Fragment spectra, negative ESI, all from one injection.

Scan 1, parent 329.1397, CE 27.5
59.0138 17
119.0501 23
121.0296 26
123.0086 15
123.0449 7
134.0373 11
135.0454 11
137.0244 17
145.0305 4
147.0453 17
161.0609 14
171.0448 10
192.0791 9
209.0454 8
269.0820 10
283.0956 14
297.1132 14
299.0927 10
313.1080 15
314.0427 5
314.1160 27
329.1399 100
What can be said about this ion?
Ion C19H21O5-, likely [M-H]- of C19H22O5; structure open.
Fragment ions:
  m/z 59.0138 C2H3O2-
  m/z 119.0501 C8H7O-
  m/z 121.0296 C7H5O2-
  m/z 123.0449 C7H7O2-
  m/z 134.0373 C8H6O2-•
  m/z 135.0454 C8H7O2-
  m/z 137.0244 C7H5O3-
  m/z 145.0305 C9H5O2-
  m/z 147.0453 C9H7O2-
  m/z 161.0609 C10H9O2-
  m/z 171.0448 C11H7O2-
  m/z 192.0791 C11H12O3-•
  m/z 209.0454 C10H9O5-
  m/z 269.0820 C16H13O4- (C3H8O lost)
  m/z 297.1132 C18H17O4- (CH4O lost)
  m/z 299.0927 C17H15O5- (C2H6 lost)
  m/z 313.1080 C18H17O5- (CH4 lost)
  m/z 314.1160 C18H18O5-•
  m/z 329.1399 precursor
Possible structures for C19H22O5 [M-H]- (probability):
  Tetrahydrosappanone A Trimethyl Ether, COc1ccc2c(c1)OCC(Cc1ccc(OC)c(OC)c1)C2O (0.19)
  none of these (0.81)

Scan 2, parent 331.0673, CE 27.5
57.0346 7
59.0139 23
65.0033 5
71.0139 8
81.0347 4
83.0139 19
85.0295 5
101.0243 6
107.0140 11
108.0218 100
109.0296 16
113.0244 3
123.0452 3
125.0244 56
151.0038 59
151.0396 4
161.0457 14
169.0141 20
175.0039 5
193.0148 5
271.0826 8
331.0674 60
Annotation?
Ion C13H15O10-, likely [M-H]- of C13H16O10; structure open.
Fragment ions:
  m/z 57.0346 C3H5O-
  m/z 59.0139 C2H3O2-
  m/z 65.0033 C4HO-
  m/z 71.0139 C3H3O2-
  m/z 83.0139 C4H3O2-
  m/z 85.0295 C4H5O2-
  m/z 101.0243 C4H5O3-
  m/z 108.0218 C6H4O2-•
  m/z 109.0296 C6H5O2-
  m/z 125.0244 C6H5O3-
  m/z 151.0396 C8H7O3-
  m/z 161.0457 C6H9O5-
  m/z 169.0141 C7H5O5-
  m/z 193.0148 C9H5O5-
  m/z 331.0674 precursor

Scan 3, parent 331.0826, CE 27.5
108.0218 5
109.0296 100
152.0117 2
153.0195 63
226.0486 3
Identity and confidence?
Ion C17H15O7-, likely [M-H]- of C17H16O7; structure open.
Fragment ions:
  m/z 109.0296 C6H5O2-
  m/z 153.0195 C7H5O4-
Possible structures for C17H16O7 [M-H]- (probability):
  COc1cc(C2Oc3ccc(C(=O)O)cc3OC2CO)ccc1O (0.10)
  COc1cc(C2Oc3cc(C(=O)O)ccc3OC2CO)ccc1O (0.03)
  none of these (0.87)

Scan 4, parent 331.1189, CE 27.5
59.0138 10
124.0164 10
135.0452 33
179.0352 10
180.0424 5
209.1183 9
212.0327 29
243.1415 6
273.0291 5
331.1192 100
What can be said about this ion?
Tentative composition C18H19O6-.
Fragment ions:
  m/z 59.0138 C2H3O2-
  m/z 124.0164 C6H4O3-•
  m/z 135.0452 C8H7O2-
  m/z 179.0352 C9H7O4-
  m/z 180.0424 C9H8O4-•
  m/z 212.0327 C9H8O6-•
  m/z 331.1192 precursor

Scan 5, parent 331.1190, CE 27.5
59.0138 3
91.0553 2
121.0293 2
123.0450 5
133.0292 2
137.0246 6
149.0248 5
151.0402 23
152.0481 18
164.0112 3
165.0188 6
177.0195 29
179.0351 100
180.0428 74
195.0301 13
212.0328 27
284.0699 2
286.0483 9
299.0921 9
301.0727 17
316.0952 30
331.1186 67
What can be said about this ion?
Composition C18H19O6-; not identified further.
Fragment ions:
  m/z 123.0450 C7H7O2-
  m/z 137.0246 C7H5O3-
  m/z 149.0248 C8H5O3-
  m/z 151.0402 C8H7O3-
  m/z 152.0481 C8H8O3-•
  m/z 165.0188 C8H5O4-
  m/z 177.0195 C9H5O4-
  m/z 179.0351 C9H7O4-
  m/z 180.0428 C9H8O4-•
  m/z 195.0301 C9H7O5-
  m/z 212.0328 C9H8O6-•
  m/z 299.0921 C17H15O5- (CH4O lost)
  m/z 301.0727 C16H13O6- (C2H6 lost)
  m/z 316.0952 C17H16O6-•
  m/z 331.1186 precursor

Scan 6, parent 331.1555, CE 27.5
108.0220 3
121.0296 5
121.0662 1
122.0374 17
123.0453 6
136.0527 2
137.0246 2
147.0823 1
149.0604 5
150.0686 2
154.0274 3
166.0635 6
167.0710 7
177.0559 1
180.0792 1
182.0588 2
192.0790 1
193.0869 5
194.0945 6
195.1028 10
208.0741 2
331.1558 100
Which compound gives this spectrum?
Ion C19H23O5-, likely [M-H]- of C19H24O5; structure open.
Fragment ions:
  m/z 108.0220 C6H4O2-•
  m/z 121.0296 C7H5O2-
  m/z 121.0662 C8H9O-
  m/z 122.0374 C7H6O2-•
  m/z 123.0453 C7H7O2-
  m/z 136.0527 C8H8O2-•
  m/z 137.0246 C7H5O3-
  m/z 147.0823 C10H11O-
  m/z 149.0604 C9H9O2-
  m/z 150.0686 C9H10O2-•
  m/z 154.0274 C7H6O4-•
  m/z 166.0635 C9H10O3-•
  m/z 167.0710 C9H11O3-
  m/z 177.0559 C10H9O3-
  m/z 182.0588 C9H10O4-•
  m/z 193.0869 C11H13O3-
  m/z 194.0945 C11H14O3-•
  m/z 195.1028 C11H15O3-
  m/z 208.0741 C11H12O4-•
  m/z 331.1558 precursor

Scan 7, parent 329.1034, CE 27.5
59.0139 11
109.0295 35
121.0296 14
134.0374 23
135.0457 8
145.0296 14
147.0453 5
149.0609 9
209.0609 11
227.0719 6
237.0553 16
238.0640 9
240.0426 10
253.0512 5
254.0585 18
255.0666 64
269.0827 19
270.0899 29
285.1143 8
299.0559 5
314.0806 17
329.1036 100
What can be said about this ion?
Composition C18H17O6-; not identified further.
Fragment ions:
  m/z 59.0139 C2H3O2-
  m/z 109.0295 C6H5O2-
  m/z 121.0296 C7H5O2-
  m/z 134.0374 C8H6O2-•
  m/z 135.0457 C8H7O2-
  m/z 145.0296 C9H5O2-
  m/z 147.0453 C9H7O2-
  m/z 149.0609 C9H9O2-
  m/z 209.0609 C14H9O2-
  m/z 227.0719 C14H11O3-
  m/z 237.0553 C15H9O3- (C3H8O3 lost)
  m/z 238.0640 C15H10O3-•
  m/z 240.0426 C14H8O4-•
  m/z 253.0512 C15H9O4- (C3H8O2 lost)
  m/z 254.0585 C15H10O4-•
  m/z 255.0666 C15H11O4- (C3H6O2 lost)
  m/z 269.0827 C16H13O4- (C2H4O2 lost)
  m/z 270.0899 C16H14O4-•
  m/z 285.1143 C17H17O4- (CO2 lost)
  m/z 299.0559 C16H11O6- (C2H6 lost)
  m/z 314.0806 C17H14O6-•
  m/z 329.1036 precursor

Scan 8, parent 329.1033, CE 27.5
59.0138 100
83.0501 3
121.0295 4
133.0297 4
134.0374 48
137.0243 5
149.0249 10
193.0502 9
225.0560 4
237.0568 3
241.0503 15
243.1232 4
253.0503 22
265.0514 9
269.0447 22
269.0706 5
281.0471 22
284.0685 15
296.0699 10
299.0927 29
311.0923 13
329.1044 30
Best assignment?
Ion C18H17O6-, likely [M-H]- of C18H18O6; structure open.
Fragment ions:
  m/z 59.0138 C2H3O2-
  m/z 133.0297 C8H5O2-
  m/z 134.0374 C8H6O2-•
  m/z 137.0243 C7H5O3-
  m/z 149.0249 C8H5O3-
  m/z 193.0502 C10H9O4-
  m/z 241.0503 C14H9O4- (C4H8O2 lost)
  m/z 253.0503 C15H9O4- (C3H8O2 lost)
  m/z 265.0514 C16H9O4- (C2H8O2 lost)
  m/z 269.0447 C15H9O5- (C3H8O lost)
  m/z 284.0685 C16H12O5-•
  m/z 299.0927 C17H15O5- (CH2O lost)
  m/z 311.0923 C18H15O5- (H2O lost)
  m/z 329.1044 precursor
Possible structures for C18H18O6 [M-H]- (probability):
  Ficusal, COc1cc(C2Oc3c(OC)cc(C=O)cc3C2CO)ccc1O (0.07)
  COc1cc(O)cc(C2Oc3c(OC)cc(C=O)cc3C2CO)c1 (0.04)
  none of these (0.89)

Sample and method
Study organism: Cycas revoluta
Acquired on: Q Exactive
Title: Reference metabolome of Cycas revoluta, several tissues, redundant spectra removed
